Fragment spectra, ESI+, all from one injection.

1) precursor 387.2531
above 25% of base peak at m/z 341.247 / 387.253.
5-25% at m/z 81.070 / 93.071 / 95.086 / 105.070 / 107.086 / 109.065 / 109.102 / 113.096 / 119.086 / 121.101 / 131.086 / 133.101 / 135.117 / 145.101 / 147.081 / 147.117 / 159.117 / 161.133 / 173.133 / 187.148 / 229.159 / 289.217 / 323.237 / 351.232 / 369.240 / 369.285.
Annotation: The ion is C24H35O4+. Confidence 1.00. Retention 5.1 min.
Structure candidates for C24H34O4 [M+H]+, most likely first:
Bufalin, CC12CCC(O)CC1CCC1C2CCC2(C)C(c3ccc(=O)oc3)CCC12O (0.20)
other (0.80)
Annotated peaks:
81.070 = C6H9+
93.071 = C7H9+
95.086 = C7H11+
105.070 = C8H9+
107.086 = C8H11+
109.065 = C7H9O+
109.102 = C8H13+
113.096 = C7H13O+
119.086 = C9H11+
131.086 = C10H11+
133.101 = C10H13+
135.117 = C10H15+
145.101 = C11H13+
147.081 = C10H11O+
147.117 = C11H15+
159.117 = C12H15+
161.133 = C12H17+
173.133 = C13H17+
187.148 = C14H19+
229.159 = C16H21O+
289.217 = C19H29O2+ (loss of C5H6O2)
323.237 = C23H31O+ (loss of CH2O2 + H2O)
341.247 = C23H33O2+ (loss of CH2O2)
351.232 = C24H31O2+ (loss of 2 H2O)
387.253 = C24H35O4+ (precursor)

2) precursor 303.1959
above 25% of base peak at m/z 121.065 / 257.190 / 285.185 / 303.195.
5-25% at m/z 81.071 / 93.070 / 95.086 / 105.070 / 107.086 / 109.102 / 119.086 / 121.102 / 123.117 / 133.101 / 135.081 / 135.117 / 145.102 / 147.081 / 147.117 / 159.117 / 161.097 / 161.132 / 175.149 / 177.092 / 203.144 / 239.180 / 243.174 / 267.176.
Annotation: The ion is C19H27O3+. Confidence 0.99. Retention 5.1 min.
Annotated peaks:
81.071 = C6H9+
93.070 = C7H9+
95.086 = C7H11+
105.070 = C8H9+
107.086 = C8H11+
109.102 = C8H13+
119.086 = C9H11+
121.065 = C8H9O+
123.117 = C9H15+
133.101 = C10H13+
135.081 = C9H11O+
135.117 = C10H15+
145.102 = C11H13+
147.081 = C10H11O+
147.117 = C11H15+
159.117 = C12H15+
161.097 = C11H13O+
161.132 = C12H17+
175.149 = C13H19+
177.092 = C11H13O2+
203.144 = C14H19O+
239.180 = C18H23+ (loss of CH2O2 + H2O)
243.174 = C17H23O+ (loss of C2H4O2)
257.190 = C18H25O+ (loss of CH2O2)
267.176 = C19H23O+ (loss of 2 H2O)
285.185 = C19H25O2+ (loss of H2O)
303.195 = C19H27O3+ (precursor)

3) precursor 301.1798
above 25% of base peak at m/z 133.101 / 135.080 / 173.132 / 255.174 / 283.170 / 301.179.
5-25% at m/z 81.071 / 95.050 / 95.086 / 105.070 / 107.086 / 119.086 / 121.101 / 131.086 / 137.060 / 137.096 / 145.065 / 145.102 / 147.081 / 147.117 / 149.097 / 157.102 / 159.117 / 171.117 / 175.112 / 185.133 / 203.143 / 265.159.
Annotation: The ion is C19H25O3+. Confidence 0.99. Retention 5.1 min.
Annotated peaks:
81.071 = C6H9+
95.050 = C6H7O+
95.086 = C7H11+
105.070 = C8H9+
107.086 = C8H11+
119.086 = C9H11+
131.086 = C10H11+
133.101 = C10H13+
135.080 = C9H11O+
137.060 = C8H9O2+
137.096 = C9H13O+
145.065 = C10H9O+
145.102 = C11H13+
147.081 = C10H11O+
147.117 = C11H15+
149.097 = C10H13O+
157.102 = C12H13+
159.117 = C12H15+
171.117 = C13H15+
173.132 = C13H17+
175.112 = C12H15O+
185.133 = C14H17+
203.143 = C14H19O+ (loss of C5H6O2)
255.174 = C18H23O+ (loss of CH2O2)
265.159 = C19H21O+ (loss of 2 H2O)
283.170 = C19H23O2+ (loss of H2O)
301.179 = C19H25O3+ (precursor)

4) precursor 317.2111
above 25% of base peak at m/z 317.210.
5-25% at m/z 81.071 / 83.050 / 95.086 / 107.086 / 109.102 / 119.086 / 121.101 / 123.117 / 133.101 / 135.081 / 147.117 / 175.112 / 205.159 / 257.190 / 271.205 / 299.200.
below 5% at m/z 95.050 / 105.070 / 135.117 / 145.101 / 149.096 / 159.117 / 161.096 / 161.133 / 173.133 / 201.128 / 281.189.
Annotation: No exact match. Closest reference: 5-(1,2,4a,5-tetramethyl-7-oxo-3,4,8,8a-tetrahydro-2H-naphthalen-1-yl)-3-methylpentanoic acid, CC1=CC(=O)CC2C1(C)CCC(C)C2(C)CCC(C)CC(=O)O ([M+H]+ 321.2424), shifted by -4.0313 (-H4). So [M+H]+ of C20H28O3. The scaffold is a hypothesis. Retention 5.1 min.
Annotated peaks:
81.071 = C6H9+
83.050 = C5H7O+
95.086 = C7H11+
105.070 = C8H9+
107.086 = C8H11+
109.102 = C8H13+
119.086 = C9H11+
123.117 = C9H15+
133.101 = C10H13+
135.081 = C9H11O+
135.117 = C10H15+
145.101 = C11H13+
147.117 = C11H15+
149.096 = C10H13O+
159.117 = C12H15+
161.096 = C11H13O+
161.133 = C12H17+
173.133 = C13H17+
175.112 = C12H15O+
201.128 = C14H17O+
205.159 = C14H21O+
299.200 = C20H27O2+ (loss of H2O)
317.210 = C20H29O3+ (precursor)

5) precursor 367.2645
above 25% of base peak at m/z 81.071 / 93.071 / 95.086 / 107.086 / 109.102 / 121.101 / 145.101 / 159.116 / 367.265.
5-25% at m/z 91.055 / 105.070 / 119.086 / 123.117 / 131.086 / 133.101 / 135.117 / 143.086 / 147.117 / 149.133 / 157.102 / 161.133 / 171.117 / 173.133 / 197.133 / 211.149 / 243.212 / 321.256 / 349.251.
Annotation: The ion is C25H35O2+. Class: Prenol lipids. Confidence 0.99. Retention 5.1 min.
Annotated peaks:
81.071 = C6H9+
91.055 = C7H7+
93.071 = C7H9+
95.086 = C7H11+
105.070 = C8H9+
107.086 = C8H11+
109.102 = C8H13+
119.086 = C9H11+
123.117 = C9H15+
131.086 = C10H11+
133.101 = C10H13+
135.117 = C10H15+
143.086 = C11H11+
145.101 = C11H13+
147.117 = C11H15+
149.133 = C11H17+
157.102 = C12H13+
159.116 = C12H15+
161.133 = C12H17+
171.117 = C13H15+
173.133 = C13H17+
197.133 = C15H17+
211.149 = C16H19+
243.212 = C18H27+
367.265 = C25H35O2+ (precursor)

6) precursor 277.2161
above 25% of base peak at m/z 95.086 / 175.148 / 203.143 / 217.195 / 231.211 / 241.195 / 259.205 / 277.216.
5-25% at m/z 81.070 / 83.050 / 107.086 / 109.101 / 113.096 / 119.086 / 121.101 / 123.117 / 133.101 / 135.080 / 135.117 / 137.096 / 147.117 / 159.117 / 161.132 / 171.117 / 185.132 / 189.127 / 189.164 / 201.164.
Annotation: The ion is C18H29O2+. Confidence 1.00. Retention 5.2 min.
Annotated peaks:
81.070 = C6H9+
83.050 = C5H7O+
95.086 = C7H11+
107.086 = C8H11+
109.101 = C8H13+
113.096 = C7H13O+
119.086 = C9H11+
123.117 = C9H15+
133.101 = C10H13+
135.080 = C9H11O+
135.117 = C10H15+
137.096 = C9H13O+
147.117 = C11H15+
159.117 = C12H15+
161.132 = C12H17+
175.148 = C13H19+
189.127 = C13H17O+ (loss of C5H12O)
189.164 = C14H21+ (loss of C4H8O2)
201.164 = C15H21+ (loss of C3H8O2)
203.143 = C14H19O+ (loss of C4H10O)
217.195 = C16H25+ (loss of C2H4O2)
231.211 = C17H27+ (loss of CH2O2)
241.195 = C18H25+ (loss of 2 H2O)
259.205 = C18H27O+ (loss of H2O)
277.216 = C18H29O2+ (precursor)

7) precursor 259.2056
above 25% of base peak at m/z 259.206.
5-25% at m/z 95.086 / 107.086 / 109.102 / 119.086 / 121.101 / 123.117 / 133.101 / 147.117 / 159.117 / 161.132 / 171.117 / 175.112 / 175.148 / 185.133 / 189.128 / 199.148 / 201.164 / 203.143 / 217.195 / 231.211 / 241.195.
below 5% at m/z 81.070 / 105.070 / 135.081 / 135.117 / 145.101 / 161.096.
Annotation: The ion is C18H27O+. Confidence 1.00. Retention 5.2 min.
Annotated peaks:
81.070 = C6H9+
95.086 = C7H11+
105.070 = C8H9+
107.086 = C8H11+
109.102 = C8H13+
119.086 = C9H11+
123.117 = C9H15+
133.101 = C10H13+
135.081 = C9H11O+
135.117 = C10H15+
145.101 = C11H13+
147.117 = C11H15+
159.117 = C12H15+
161.096 = C11H13O+ (loss of C7H14)
161.132 = C12H17+ (loss of C6H10O)
171.117 = C13H15+ (loss of C5H12O)
175.112 = C12H15O+ (loss of C6H12)
175.148 = C13H19+ (loss of C5H8O)
185.133 = C14H17+ (loss of C4H10O)
189.128 = C13H17O+ (loss of C5H10)
199.148 = C15H19+ (loss of C3H8O)
201.164 = C15H21+ (loss of C3H6O)
203.143 = C14H19O+ (loss of C4H8)
217.195 = C16H25+ (loss of C2H2O)
231.211 = C17H27+ (loss of CO)
241.195 = C18H25+ (loss of H2O)
259.206 = C18H27O+ (precursor)

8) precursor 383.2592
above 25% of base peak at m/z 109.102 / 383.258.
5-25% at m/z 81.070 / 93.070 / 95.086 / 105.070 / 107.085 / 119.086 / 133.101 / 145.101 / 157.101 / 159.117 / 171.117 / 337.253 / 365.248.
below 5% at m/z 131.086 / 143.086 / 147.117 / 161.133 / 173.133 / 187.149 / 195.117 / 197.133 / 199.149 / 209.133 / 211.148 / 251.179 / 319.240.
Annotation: Level 3: related to the [M+H]+ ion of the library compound, CC(C)=CC=CC(C)C1CCC2(C)C=C3C(=C(CO)CCC12)C(=O)CC3C, with +O -H2 (+13.9793 Da). Ion C25H35O3+, neutral C25H34O3. The scaffold is a hypothesis. Retention 5.2 min.
Annotated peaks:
81.070 = C6H9+
93.070 = C7H9+
95.086 = C7H11+
105.070 = C8H9+
107.085 = C8H11+
109.102 = C8H13+
119.086 = C9H11+
131.086 = C10H11+
133.101 = C10H13+
143.086 = C11H11+
145.101 = C11H13+
147.117 = C11H15+
157.101 = C12H13+
159.117 = C12H15+
161.133 = C12H17+
171.117 = C13H15+
173.133 = C13H17+
195.117 = C15H15+
199.149 = C15H19+
211.148 = C16H19+
365.248 = C25H33O2+ (loss of H2O)
383.258 = C25H35O3+ (precursor)

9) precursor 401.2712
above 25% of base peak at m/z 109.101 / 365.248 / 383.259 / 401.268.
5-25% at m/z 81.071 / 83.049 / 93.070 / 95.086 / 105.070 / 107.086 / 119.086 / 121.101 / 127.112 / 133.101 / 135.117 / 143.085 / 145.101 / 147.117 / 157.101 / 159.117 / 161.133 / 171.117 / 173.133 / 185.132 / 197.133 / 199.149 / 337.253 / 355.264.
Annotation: The ion is C25H37O4+. Confidence 1.00. Retention 5.2 min.
Annotated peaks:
81.071 = C6H9+
83.049 = C5H7O+
93.070 = C7H9+
95.086 = C7H11+
105.070 = C8H9+
107.086 = C8H11+
109.101 = C8H13+
119.086 = C9H11+
127.112 = C8H15O+
133.101 = C10H13+
135.117 = C10H15+
143.085 = C11H11+
145.101 = C11H13+
147.117 = C11H15+
157.101 = C12H13+
159.117 = C12H15+
161.133 = C12H17+
171.117 = C13H15+
173.133 = C13H17+
185.132 = C14H17+
197.133 = C15H17+
199.149 = C15H19+
337.253 = C24H33O+ (loss of CH2O2 + H2O)
355.264 = C24H35O2+ (loss of CH2O2)
365.248 = C25H33O2+ (loss of 2 H2O)
383.259 = C25H35O3+ (loss of H2O)
401.268 = C25H37O4+ (precursor)

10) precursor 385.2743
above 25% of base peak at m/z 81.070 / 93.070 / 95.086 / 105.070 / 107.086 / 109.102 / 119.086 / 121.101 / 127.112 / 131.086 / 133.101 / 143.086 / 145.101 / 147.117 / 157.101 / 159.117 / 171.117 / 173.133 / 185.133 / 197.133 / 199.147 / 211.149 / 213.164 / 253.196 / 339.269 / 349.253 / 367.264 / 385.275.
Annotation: Level 3: related to the [M+H-H2O]+ ion of 9-acetyl-17-hydroxy-10,14-dimethyl-20-oxahexacyclo[11.9.0.0<2,10>.0<4,9>.0<14, 19>.0<19,21>]docosane, CC(=O)C12CCCCC1CC1C3CC4OC45CC(O)CCC5(C)C3CCC12C, with +O (+15.9949 Da). That gives C25H37O3+. The scaffold is a hypothesis. Retention 5.2 min.
Annotated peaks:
81.070 = C6H9+
93.070 = C7H9+
95.086 = C7H11+
105.070 = C8H9+
107.086 = C8H11+
109.102 = C8H13+
119.086 = C9H11+
131.086 = C10H11+
133.101 = C10H13+
143.086 = C11H11+
145.101 = C11H13+
147.117 = C11H15+
157.101 = C12H13+
159.117 = C12H15+
171.117 = C13H15+
173.133 = C13H17+
185.133 = C14H17+
197.133 = C15H17+
211.149 = C16H19+
213.164 = C16H21+
349.253 = C25H33O+ (loss of 2 H2O)
367.264 = C25H35O2+ (loss of H2O)
385.275 = C25H37O3+ (precursor)

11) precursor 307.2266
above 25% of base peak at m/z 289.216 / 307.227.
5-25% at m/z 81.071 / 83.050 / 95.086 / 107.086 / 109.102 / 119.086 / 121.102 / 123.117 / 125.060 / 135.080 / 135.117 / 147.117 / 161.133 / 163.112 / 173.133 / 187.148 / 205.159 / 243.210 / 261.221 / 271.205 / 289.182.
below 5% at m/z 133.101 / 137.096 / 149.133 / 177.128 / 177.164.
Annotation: The ion is C19H31O3+. Confidence 1.00. Retention 5.2 min.
Annotated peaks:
81.071 = C6H9+
83.050 = C5H7O+
95.086 = C7H11+
107.086 = C8H11+
109.102 = C8H13+
119.086 = C9H11+
123.117 = C9H15+
125.060 = C7H9O2+
133.101 = C10H13+
135.080 = C9H11O+
135.117 = C10H15+
137.096 = C9H13O+
147.117 = C11H15+
149.133 = C11H17+
161.133 = C12H17+
163.112 = C11H15O+
173.133 = C13H17+
177.128 = C12H17O+
177.164 = C13H21+
187.148 = C14H19+
205.159 = C14H21O+
243.210 = C18H27+ (loss of CH2O2 + H2O)
261.221 = C18H29O+ (loss of CH2O2)
271.205 = C19H27O+ (loss of 2 H2O)
289.216 = C19H29O2+ (loss of H2O)
307.227 = C19H31O3+ (precursor)

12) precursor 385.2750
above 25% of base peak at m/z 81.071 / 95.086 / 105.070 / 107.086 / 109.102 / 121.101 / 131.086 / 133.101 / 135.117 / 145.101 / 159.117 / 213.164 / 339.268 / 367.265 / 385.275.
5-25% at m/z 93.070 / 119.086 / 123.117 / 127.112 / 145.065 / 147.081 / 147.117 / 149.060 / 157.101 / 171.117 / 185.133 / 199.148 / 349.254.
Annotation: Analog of Bufalin (CC12CCC(O)CC1CCC1C2CCC2(C)C(c3ccc(=O)oc3)CCC12O); mass difference -1.9793, +CH2 -O. That gives C25H36O3 ([M+H]+). The link is tentative. Retention 5.3 min.
Annotated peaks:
81.071 = C6H9+
93.070 = C7H9+
95.086 = C7H11+
105.070 = C8H9+
107.086 = C8H11+
109.102 = C8H13+
119.086 = C9H11+
131.086 = C10H11+
133.101 = C10H13+
135.117 = C10H15+
145.101 = C11H13+
147.081 = C10H11O+
147.117 = C11H15+
157.101 = C12H13+
159.117 = C12H15+
171.117 = C13H15+
185.133 = C14H17+
199.148 = C15H19+
349.254 = C25H33O+ (loss of 2 H2O)
367.265 = C25H35O2+ (loss of H2O)
385.275 = C25H37O3+ (precursor)

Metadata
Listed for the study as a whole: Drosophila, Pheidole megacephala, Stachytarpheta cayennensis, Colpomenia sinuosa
Acquired on: Q Exactive
Extract: methanol-water (7:3)
Latitude and longitude as deposited: 21.62 N, 158.01 W
Method: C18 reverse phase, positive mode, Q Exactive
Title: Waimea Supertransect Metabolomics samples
